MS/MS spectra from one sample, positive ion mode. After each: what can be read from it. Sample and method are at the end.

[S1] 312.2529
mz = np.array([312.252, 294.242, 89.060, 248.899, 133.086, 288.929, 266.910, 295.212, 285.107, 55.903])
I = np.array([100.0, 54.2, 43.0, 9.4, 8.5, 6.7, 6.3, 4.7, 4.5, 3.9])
ion = ["C18H34NO3+ precursor", "C18H32NO2+ (H2O lost)", "", "", "", "", "", "", "", ""]
Result: The ion is C18H34NO3+. Elutes at 3.5 min.

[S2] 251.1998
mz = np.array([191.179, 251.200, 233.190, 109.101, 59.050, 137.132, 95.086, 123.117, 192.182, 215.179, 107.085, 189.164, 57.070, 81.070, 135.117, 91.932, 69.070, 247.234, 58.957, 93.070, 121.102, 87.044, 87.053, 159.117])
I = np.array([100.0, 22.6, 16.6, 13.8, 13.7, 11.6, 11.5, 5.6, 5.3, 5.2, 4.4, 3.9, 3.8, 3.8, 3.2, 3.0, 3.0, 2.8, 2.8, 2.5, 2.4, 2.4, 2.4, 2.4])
ion = ["C14H23+ (C2H4O2 lost)", "C16H27O2+ precursor", "C16H25O+ (H2O lost)", "C8H13+", "", "C10H17+", "C7H11+", "C9H15+", "", "C16H23+ (2 H2O lost)", "C8H11+", "C14H21+ (C2H6O2 lost)", "C4H9+", "C6H9+", "C10H15+", "", "C5H9+", "", "", "C7H9+", "C9H13+", "", "", ""]
Result: C16H26O2, [M+H]+: Sclareolide or an isomer (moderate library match). CC1(C)CCCC2(C)C1CCC1(C)OC(=O)CC12. Elutes at 5.2 min.

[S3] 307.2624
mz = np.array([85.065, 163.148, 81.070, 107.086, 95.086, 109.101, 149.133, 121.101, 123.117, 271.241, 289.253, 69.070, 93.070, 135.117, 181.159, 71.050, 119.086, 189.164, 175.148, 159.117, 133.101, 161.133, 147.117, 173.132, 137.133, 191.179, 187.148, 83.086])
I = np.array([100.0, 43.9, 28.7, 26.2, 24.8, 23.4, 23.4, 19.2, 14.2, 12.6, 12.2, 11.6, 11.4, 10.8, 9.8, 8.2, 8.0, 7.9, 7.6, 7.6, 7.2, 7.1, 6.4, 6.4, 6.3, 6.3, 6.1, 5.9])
ion = ["C5H9O+", "C12H19+", "C6H9+", "C8H11+", "C7H11+", "C8H13+", "C11H17+", "C9H13+", "C9H15+", "C20H31+ (2 H2O lost)", "C20H33O+ (H2O lost)", "C5H9+", "C7H9+", "C10H15+", "C12H21O+", "C4H7O+", "C9H11+", "C14H21+", "C13H19+", "C12H15+", "C10H13+", "C12H17+", "C11H15+", "", "C10H17+", "C14H23+", "", "C6H11+"]
Result: The ion is C20H35O2+. Elutes at 5.3 min.

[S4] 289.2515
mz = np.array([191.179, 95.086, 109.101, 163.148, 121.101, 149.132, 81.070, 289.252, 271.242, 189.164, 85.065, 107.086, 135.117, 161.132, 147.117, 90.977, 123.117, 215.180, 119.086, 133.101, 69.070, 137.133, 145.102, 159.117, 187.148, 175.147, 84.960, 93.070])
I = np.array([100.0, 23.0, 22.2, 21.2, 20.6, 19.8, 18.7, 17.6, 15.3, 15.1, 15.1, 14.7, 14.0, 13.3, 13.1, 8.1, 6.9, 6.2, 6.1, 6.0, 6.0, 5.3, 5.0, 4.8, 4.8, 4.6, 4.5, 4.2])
ion = ["C14H23+ (C6H10O lost)", "C7H11+", "C8H13+", "C12H19+", "C9H13+", "C11H17+", "C6H9+", "C20H33O+ precursor", "C20H31+ (H2O lost)", "C14H21+", "C5H9O+", "C8H11+", "C10H15+", "C12H17+", "C11H15+", "", "C9H15+", "C16H23+ (C4H10O lost)", "C9H11+", "C10H13+", "C5H9+", "C10H17+", "C11H13+", "C12H15+", "C14H19+", "", "", "C7H9+"]
Result: The ion is C20H33O+. Elutes at 5.3 min.

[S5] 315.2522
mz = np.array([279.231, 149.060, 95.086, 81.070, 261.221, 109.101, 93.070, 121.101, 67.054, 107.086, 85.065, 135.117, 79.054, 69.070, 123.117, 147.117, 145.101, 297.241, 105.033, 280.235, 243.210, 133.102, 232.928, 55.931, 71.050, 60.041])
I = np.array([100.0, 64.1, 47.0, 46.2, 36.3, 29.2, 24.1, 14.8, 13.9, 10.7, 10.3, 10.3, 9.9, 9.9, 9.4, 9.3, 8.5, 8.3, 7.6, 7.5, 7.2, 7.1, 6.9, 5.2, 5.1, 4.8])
ion = ["C18H31O2+ (2 H2O lost)", "", "C7H11+", "C6H9+", "C18H29O+ (3 H2O lost)", "C8H13+", "C7H9+", "C9H13+", "C5H7+", "C8H11+", "C5H9O+", "C10H15+", "C6H7+", "C5H9+", "C9H15+", "C11H15+", "C11H13+", "C18H33O3+ (H2O lost)", "C7H5O+", "", "C18H27+ (H8O4 lost)", "C10H13+", "", "", "C4H7O+", ""]
Result: Likely formula C18H34O4 ([M+H]+, ion C18H35O4+). Elutes at 5.3 min.

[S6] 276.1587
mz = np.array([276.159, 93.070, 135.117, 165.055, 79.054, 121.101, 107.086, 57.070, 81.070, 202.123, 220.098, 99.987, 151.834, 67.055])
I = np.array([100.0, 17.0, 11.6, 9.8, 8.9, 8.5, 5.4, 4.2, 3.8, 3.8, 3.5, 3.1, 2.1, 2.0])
ion = ["C16H22NO3+ precursor", "C7H9+", "C10H15+", "C9H9O3+", "C6H7+", "C9H13+", "C8H11+", "C4H9+", "C6H9+", "C13H16NO+ (C3H6O2 lost)", "", "", "", "C5H7+"]
Result: Likely formula C16H21NO3 ([M+H]+, ion C16H22NO3+). Elutes at 6.0 min.

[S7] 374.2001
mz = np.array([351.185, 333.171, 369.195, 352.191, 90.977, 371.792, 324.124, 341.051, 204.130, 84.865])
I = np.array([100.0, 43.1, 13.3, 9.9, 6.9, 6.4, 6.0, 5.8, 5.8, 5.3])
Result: Not annotated. Elutes at 6.4 min.

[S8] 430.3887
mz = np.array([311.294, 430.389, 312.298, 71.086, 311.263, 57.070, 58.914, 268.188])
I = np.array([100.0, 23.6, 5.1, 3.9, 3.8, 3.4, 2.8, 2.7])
ion = ["C20H39O2+", "C25H52NO4+ precursor", "", "", "", "", "", ""]
Result: The ion is C25H52NO4+. Elutes at 7.0 min.
Structure candidates for C25H52NO4 [M]+, most likely first: bis(2-hydroxyethyl)-methyl-(2-octadecanoyloxyethyl)azanium, CCCCCCCCCCCCCCCCCC(=O)OCC[N+](C)(CCO)CCO 36%; other 64%

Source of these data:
Source: Homo sapiens
Instrument: Q Exactive
Study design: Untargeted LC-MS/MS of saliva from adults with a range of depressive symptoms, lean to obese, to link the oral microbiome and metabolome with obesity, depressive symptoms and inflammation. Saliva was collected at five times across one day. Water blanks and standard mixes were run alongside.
Extract: 80% methanol
Material: saliva
Time: 10:00 h
Project: SEED - Saliva Dataset
